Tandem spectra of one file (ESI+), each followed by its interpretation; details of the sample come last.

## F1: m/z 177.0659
strong (>30%): 177.0661 [C9H9N2O2+ precursor]
medium (5-30%): 112.0397 [C5H6NO2+ (C4H3N lost)]
weak (<5%): 76.0189 79.0547 [C6H7+ (C3H2N2O2 lost)] 94.0292 [C5H4NO+ (C4H5NO lost)] 95.0494 [C6H7O+ (C3H2N2O lost)] 96.0444 98.9845 106.0654 [C7H8N+ (C2HNO2 lost)] 108.0447 [C6H6NO+ (C3H3NO lost)] 117.0577 122.0604 133.0524 134.0602 [C8H8NO+ (HNCO lost)] 140.0345 149.0235 149.0708 [C8H9N2O+ (CO lost)] 159.0562
ID: The ion is C9H9N2O2+. Likely class: Pyridines and derivatives. Estimated probability 0.96. Observed at 2.1 min. Collision energy 57.

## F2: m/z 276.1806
strong (>30%): 85.0289 [C4H5O2+] 276.1806 [C13H26NO5+ precursor]
medium (5-30%): 60.0813 [C3H10N+] 69.0704 [C5H9+] 217.1068 [C10H17O5+ (C3H9N lost)]
weak (<5%): 55.0548 57.0341 84.0812 103.0394 [C4H7O3+] 115.0755 144.1017 145.0495 [C6H9O4+]
ID: CAR 6:0;O, C13H25NO5, [M+H]+; acylcarnitine by its class-specific fragments. Observed at 2.2 min. Collision energy 57.

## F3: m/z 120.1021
strong (>30%): 84.0812 [C5H10N+ (2 H2O lost)] 102.0917 [C5H12NO+ (H2O lost)] 120.1021 [C5H14NO2+ precursor]
medium (5-30%): 56.0501 [C3H6N+ (C2H8O2 lost)] 58.0657 [C3H8N+ (C2H6O2 lost)] 65.0392
weak (<5%): 92.0503
ID: C5H14NO2+; most likely C5H13NO2 as [M+H]+. No structure assigned. Estimated probability 0.96. Observed at 2.2 min. Collision energy 57.
Ranked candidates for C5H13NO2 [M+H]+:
- 0.16 3-(ethylamino)propane-1,2-diol, CCNCC(O)CO
- 0.84 none of these

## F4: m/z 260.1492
strong (>30%): 85.0288 [C4H5O2+] 99.0444 [C5H7O2+] 260.1495 [C12H22NO5+ precursor]
medium (5-30%): 60.0814 [C3H10N+] 71.0497 [C4H7O+] 201.0756 [C9H13O5+ (C3H9N lost)]
weak (<5%): 57.0341 58.0657 84.0812 117.0548 144.1021
ID: acylcarnitine; CAR 5:1;O; C12H21NO5; [M+H]+. Observed at 2.2 min. Collision energy 57.

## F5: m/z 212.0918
strong (>30%): 80.0499 [C5H6N+]
weak (<5%): 57.0341 133.0498 212.0927 [C10H14NO4+ precursor]
ID: The ion is C10H14NO4+. Estimated probability 0.95. Observed at 2.2 min. Collision energy 57.

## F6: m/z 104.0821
strong (>30%): 62.0606 [C2H8NO+ (CH2N2 lost)] 104.0821 [C3H10N3O+ precursor]
medium (5-30%): 69.0452 [C3H5N2+ (H2O + NH3 lost)] 87.0557 [C3H7N2O+ (NH3 lost)]
weak (<5%): 58.0657 60.0562 86.0718 [C3H8N3+ (H2O lost)]
ID: The ion is C3H10N3O+. Estimated probability 1.00. Observed at 2.2 min. Collision energy 57.

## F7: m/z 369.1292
strong (>30%): 130.0652 [C9H8N+] 176.0706 [C10H10NO2+]
medium (5-30%): 103.0545 [C8H7+]
weak (<5%): 85.0289
ID: Best formula C16H20N2O8 as [M+H]+; not identified further. Observed at 2.2 min. Collision energy 57.

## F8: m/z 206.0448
strong (>30%): 132.0444 [C8H6NO+ (C2H2O3 lost)] 178.0498 [C9H8NO3+ (CO lost)] 206.0447 [C10H8NO4+ precursor]
medium (5-30%): 95.0495 104.0497 [C7H6N+]
weak (<5%): 77.0391 [C6H5+ phenyl] 105.0337 [C7H5O+] 105.0447
ID: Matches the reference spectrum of xanthurenic acid. Formula C10H7NO4, ion [M+H]+, structure O=C(O)c1cc(=O)c2cccc(O)c2[nH]1. Compound class: Organoheterocyclic compounds > Quinolines and derivatives. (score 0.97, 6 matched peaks). Observed at 2.2 min. Collision energy 57.

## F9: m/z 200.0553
strong (>30%): 125.0235 [C6H5O3+ (C2H5NO2 lost)]
medium (5-30%): 69.0340 [C4H5O+] 154.0498 [C7H8NO3+ (CH2O2 lost)] 182.0446 [C8H8NO4+ (H2O lost)]
weak (<5%): 97.0287 110.0964 154.1225
ID: C8H10NO5+; most likely C8H9NO5 as [M+H]+. No structure assigned. Likely class: Carboxylic acids and derivatives. Estimated probability 0.98. Observed at 2.2 min. Collision energy 57.
Ranked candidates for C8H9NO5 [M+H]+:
- 0.28 5-(Hydroxymethyl-2-furoyl)glycine, O=C(O)CNC(=O)c1ccc(CO)o1
- 0.72 none of these

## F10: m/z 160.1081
strong (>30%): 100.0759 [C5H10NO+ (CH4N2O lost)] 101.0600 [C5H9O2+ (CH5N3 lost)] 160.1081 [C6H14N3O2+ precursor]
medium (5-30%): 55.0548 [C4H7+] 56.0500 [C3H6N+] 59.0497 [C3H7O+] 60.0562 60.0812 82.0656 [C5H8N+ (CH6N2O2 lost)] 83.0495 [C5H7O+ (CH7N3O lost)] 118.0863 [C5H12NO2+ (CH2N2 lost)]
weak (<5%): 53.0391 95.0495 105.0448 125.0710 [C6H9N2O+ (H2O + NH3 lost)] 143.0811 [C6H11N2O2+ (NH3 lost)]
ID: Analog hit: 4-guanidinobutanoic acid | NC(N)=NCCCC(=O)O | [M+H]+ | delta +14.0157 | +CH2. Ion C6H14N3O2+, neutral C6H13N3O2. The link is tentative. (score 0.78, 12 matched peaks). Observed at 2.2 min. Collision energy 57.

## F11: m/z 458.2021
strong (>30%): 151.0754 [C9H11O2+] 265.1434 [C15H21O4+]
medium (5-30%): 67.0547 [C5H7+] 95.0861 [C7H11+] 123.0806 [C8H11O+] 141.0179 [C6H5O4+] 247.1329 [C15H19O3+]
weak (<5%): 55.0548 81.0704 93.0704 95.0133 95.0493 108.0571 175.0750 [C11H11O2+] 203.1058 229.1220 294.2565 458.2046 [C21H32NO10+ precursor]
ID: C21H32NO10+; most likely C21H28O10 as [M+NH4]+. No structure assigned. Estimated probability 0.97. Observed at 2.2 min. Collision energy 57.
Ranked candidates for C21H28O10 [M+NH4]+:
- 0.22 gamma-CEHC glucuronide, Cc1c(OC2OC(C(=O)O)C(O)C(O)C2O)cc2c(c1C)OC(C)(CCC(=O)O)CC2
- 0.78 none of these

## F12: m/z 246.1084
strong (>30%): 114.0664 [C4H8N3O+]
medium (5-30%): 246.1089 [C9H16N3O5+ precursor]
weak (<5%): 57.0340 73.0288 85.0288 86.0716
ID: C9H16N3O5+; most likely C9H15N3O5 as [M+H]+. No structure assigned. Estimated probability 0.88. Observed at 2.2 min. Collision energy 57.

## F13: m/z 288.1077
strong (>30%): 108.0446 [C6H6NO+] 126.0551 [C6H8NO2+]
medium (5-30%): 61.0289 [C2H5O2+] 85.0288 [C4H5O2+] 288.1083 [C12H18NO7+ precursor]
weak (<5%): 53.0391 [C4H5+] 69.0339 [C4H5O+] 73.0286 80.0498 [C5H6N+] 91.0392 97.0286 [C5H5O2+]
ID: Level 3: related to the [M+H]+ ion of 2-methyl-3-[(2S,3R,4S,5S,6R)-3,4,5-trihydroxy-6-(hydroxymethyl)oxan-2-yl]oxypyran-4-one, Cc1occc(=O)c1OC1OC(CO)C(O)C(O)C1O, with +HN -O (-0.9840 Da). That gives C12H17NO7 ([M+H]+). Suggests O replaced by NH (such as acid to amide). The link is tentative. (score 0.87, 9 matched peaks). Observed at 2.3 min. Collision energy 57.

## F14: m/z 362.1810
strong (>30%): 109.1014 [C8H13+] 151.1118 [C10H15O+] 169.1223 [C10H17O2+]
medium (5-30%): 67.0548 [C5H7+] 79.0547 [C6H7+] 81.0703 [C6H9+] 91.0546 [C7H7+] 107.0859 [C8H11+] 109.0649 [C7H9O+] 123.1166 [C9H15+]
weak (<5%): 55.0549 65.0391 85.0290 95.0496 105.0704 133.1015 141.0184 [C6H5O4+] 345.1548
ID: C16H28NO8+; most likely C16H24O8 as [M+NH4]+. No structure assigned. Estimated probability 0.96. Observed at 2.3 min. Collision energy 57.

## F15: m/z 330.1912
strong (>30%): 85.0288 [C4H5O2+] 330.1910 [C16H28NO6+ precursor]
medium (5-30%): 60.0813 [C3H10N+] 67.0547 [C5H7+] 79.0547 [C6H7+] 81.0702 [C6H9+] 95.0859 [C7H11+] 98.9844 105.0700 [C8H9+] 123.0805 [C8H11O+] 151.0754 [C9H11O2+] 253.1071 [C13H17O5+ (C3H11NO lost)]
weak (<5%): 57.0340 [C3H5O+] 84.0810 95.0492 [C6H7O+] 144.1017 [C7H14NO2+] 169.0862 [C9H13O3+] 271.1176
ID: Fragments are those of a acylcarnitine. Mass fits CAR 9:2;O2, C16H27NO6, as [M+H]+. The places of the oxygens and of any double bond are not determined. Observed at 2.3 min. Collision energy 57.

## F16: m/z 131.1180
strong (>30%): 72.0813 [C4H10N+ (*CCCCN)] 114.0916 [C6H12NO+ (NH3 lost)]
medium (5-30%): 55.0549 [C4H7+ (C2H8N2O lost)] 60.0450 [C2H6NO+ (C4H9N lost)] 72.0449 [C3H6NO+ (C3H9N lost)] 131.1180 [C6H15N2O+ precursor]
ID: Putatively N-acetylputrescine (C6H14N2O, [M+H]+): CC(=O)NCCCCN. (Organic acids and derivatives / Carboximidic acids and derivatives). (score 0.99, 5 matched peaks). Observed at 2.3 min. Collision energy 57.

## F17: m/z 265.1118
strong (>30%): 122.0714 [C6H8N3+ (*Cc1cnc(C)[nH]c1=N)]
medium (5-30%): 81.0452 [C4H5N2+] 144.0478 [C6H10NOS+]
weak (<5%): 54.0344 [C3H4N+] 113.0296 265.1115 [C12H17N4OS+ precursor]
ID: C12H17N4OS, seen as [M]+. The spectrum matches Thiamine, Cc1ncc(C[n+]2csc(CCO)c2C)c(=N)[nH]1 (MSI level 2). Belongs to Organoheterocyclic compounds > Diazines. Observed at 2.3 min. Collision energy 57.

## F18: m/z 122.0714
strong (>30%): 81.0452 [C4H5N2+ (C2H3N lost)] 122.0715 [C6H8N3+ precursor]
medium (5-30%): 54.0344 [C3H4N+ (C3H4N2 lost)] 79.0545 80.0500 [C5H6N+ (CH2N2 lost)]
weak (<5%): 105.0699
ID: The ion is C6H8N3+. Estimated probability 1.00. Observed at 2.3 min. Collision energy 57.

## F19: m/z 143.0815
strong (>30%): 81.0452 [C4H5N2+ (C2H6O2 lost)] 95.0608 [C5H7N2+ (CH4O2 lost)] 125.0711 [C6H9N2O+ (H2O lost)] 143.0816 [C6H11N2O2+ precursor]
medium (5-30%): 54.0344 [C3H4N+ (C3H7NO2 lost)] 82.0530 84.0814 [C5H10N+ (CHNO2 lost)]
weak (<5%): 68.0499 [C4H6N+ (C2H5NO2 lost)] 83.0607 99.0554
ID: C6H11N2O2+; most likely C6H10N2O2 as [M+H]+. No structure assigned. Estimated probability 0.98. Observed at 2.3 min. Collision energy 57.

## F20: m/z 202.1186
strong (>30%): 70.0656 [C4H8N+] 71.0609 [C3H7N2+] 202.1187 [C8H16N3O3+ precursor]
medium (5-30%): 57.0453 69.0340 [C4H5O+] 71.0497 88.0761 115.0391 [C5H7O3+ (C3H9N3 lost)] 144.1019 158.1288 [C7H16N3O+ (CO2 lost)]
weak (<5%): 84.0811 88.0869 [C3H10N3+] 114.0552 [C5H8NO2+ (C3H8N2O lost)] 127.0865 132.0654 174.0919 174.1232 [C7H16N3O2+ (CO lost)]
ID: C8H15N3O3, [M+H]+: 2-Oxo-5-(3,3-dimethylguanidine-1-yl)pentanoic acid or an isomer (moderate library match). CN(C)C(=N)NCCCC(=O)C(=O)O. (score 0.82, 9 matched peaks). Observed at 2.4 min. Collision energy 57.

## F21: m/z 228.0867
strong (>30%): 96.0447 [C5H6NO+]
weak (<5%): 57.0340 68.0500 133.0497 228.0863 [C10H14NO5+ precursor]
ID: The ion is C10H14NO5+. Estimated probability 0.99. Observed at 2.4 min. Collision energy 57.
Ranked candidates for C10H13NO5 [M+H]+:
- 0.30 O=c1ccn(C2OC(CO)C(O)C2O)cc1
- 0.20 O=c1ccccn1C1OC(CO)C(O)C1O
- 0.50 none of these

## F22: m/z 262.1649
strong (>30%): 85.0289 [C4H5O2+] 262.1650 [C12H24NO5+ precursor]
medium (5-30%): 59.0497 [C3H7O+] 60.0813 [C3H10N+] 145.0497 [C6H9O4+]
weak (<5%): 57.0341 103.0395 144.1020
ID: Lipid: CAR 5:0;O (C12H23NO5, [M+H]+). Observed at 2.4 min. Collision energy 57.

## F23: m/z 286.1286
strong (>30%): 85.0289 [C4H5O2+] 125.0235 [C6H5O3+] 286.1285 [C13H20NO6+ precursor]
medium (5-30%): 60.0812 [C3H10N+] 69.0339 [C4H5O+] 79.0183 [C5H3O+] 97.0284 [C5H5O2+] 209.0446 [C10H9O5+ (C3H11NO lost)] 227.0553 [C10H11O6+ (C3H9N lost)]
weak (<5%): 51.0235 57.0341 84.0808 144.1023
ID: The ion is C13H20NO6+. Estimated probability 0.99. Observed at 2.4 min. Collision energy 57.

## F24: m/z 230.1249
strong (>30%): 188.1029 [C7H14N3O3+ (CH2N2 lost)] 213.0981 [C8H13N4O3+ (NH3 lost)] 230.1248 [C8H16N5O3+ precursor]
medium (5-30%): 70.0656 [C4H8N+] 84.0561 [C3H6N3+] 112.0508 [C4H6N3O+]
weak (<5%): 57.0452 71.0689 82.0656 83.0493 85.0401 94.0404 109.0511 137.0455 143.0895
ID: The ion is C8H16N5O3+. Estimated probability 0.95. Observed at 2.4 min. Collision energy 57.

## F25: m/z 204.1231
strong (>30%): 85.0289 [C4H5O2+ acylcarnitine marker] 204.1232 [C9H18NO4+ precursor]
medium (5-30%): 60.0814 [C3H10N+ protonated trimethylamine] 145.0496 [C6H9O4+ (C3H9N lost)]
weak (<5%): 57.0340 [C3H5O+] 109.0764 144.1021 [C7H14NO2+ (C2H4O2 lost)]
ID: Acetylcarnitine, C9H17NO4, [M+H]+, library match (level 2). SMILES CC(=O)OC(CC(=O)[O-])C[N+](C)(C)C. Compound class: Lipids and lipid-like molecules / Fatty Acyls. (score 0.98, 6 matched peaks). Observed at 2.4 min. Collision energy 57.

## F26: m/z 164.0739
strong (>30%): 61.0112 [C2H5S+] 87.0445 [C4H7O2+ (C2H7NS lost)] 119.0164 [C4H7O2S+ (C2H7N lost)] 147.0475 [C6H11O2S+ (NH3 lost)]
medium (5-30%): 73.0111 [C3H5S+ (C3H9NO2 lost)] 101.0060 [C4H5OS+ (C2H9NO lost)] 164.0705
weak (<5%): 69.0340 137.0271
ID: The ion is C6H14NO2S+. Estimated probability 1.00. Observed at 2.4 min. Collision energy 57.

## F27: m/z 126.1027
strong (>30%): 109.0763 [C6H9N2+ (NH3 lost)]
medium (5-30%): 68.0501 [C4H6N+ (C2H6N2 lost)] 126.1028 [C6H12N3+ precursor]
weak (<5%): 67.0422 82.0655 97.0763 [C5H9N2+ (CH3N lost)]
ID: C6H12N3+; most likely C6H11N3 as [M+H]+. No structure assigned. Likely class: Organonitrogen compounds. Estimated probability 1.00. Observed at 2.5 min. Collision energy 57.

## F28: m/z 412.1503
strong (>30%): 138.0550 [C7H8NO2+]
medium (5-30%): 94.0654 [C6H8N+] 110.0601 [C6H8NO+] 152.0706 [C8H10NO2+] 275.1028 [C14H15N2O4+]
weak (<5%): 96.0447
ID: Formula C21H21N3O6 ([M+H]+), rings plus double bonds: 13. No structure assigned. Observed at 2.5 min. Collision energy 57.

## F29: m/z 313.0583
strong (>30%): 91.0546 [C7H7+] 176.0108 [C7H7KNO2+]
medium (5-30%): 65.0392 [C5H5+] 132.0211 [C6H7KN+] 149.0233 [C8H5O3+]
ID: The ion is C14H14KN2O4+. Another ion of the same compound would help confirm this. Estimated probability 0.98. Observed at 2.5 min. Collision energy 57.

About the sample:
Acquired on: Thermo Q Exactive HF hybrid Orbitrap
Preparation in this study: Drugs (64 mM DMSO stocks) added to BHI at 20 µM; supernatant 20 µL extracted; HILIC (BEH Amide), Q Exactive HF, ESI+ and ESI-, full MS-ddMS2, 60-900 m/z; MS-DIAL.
Sample metadata: medium: Brain Heart Infusion; run type: medium control; material: bacterial growth medium; chromatography: HILIC; ACQUITY UPLC BEH Amide (150 x 2.1mm,1.7um)
Dataset: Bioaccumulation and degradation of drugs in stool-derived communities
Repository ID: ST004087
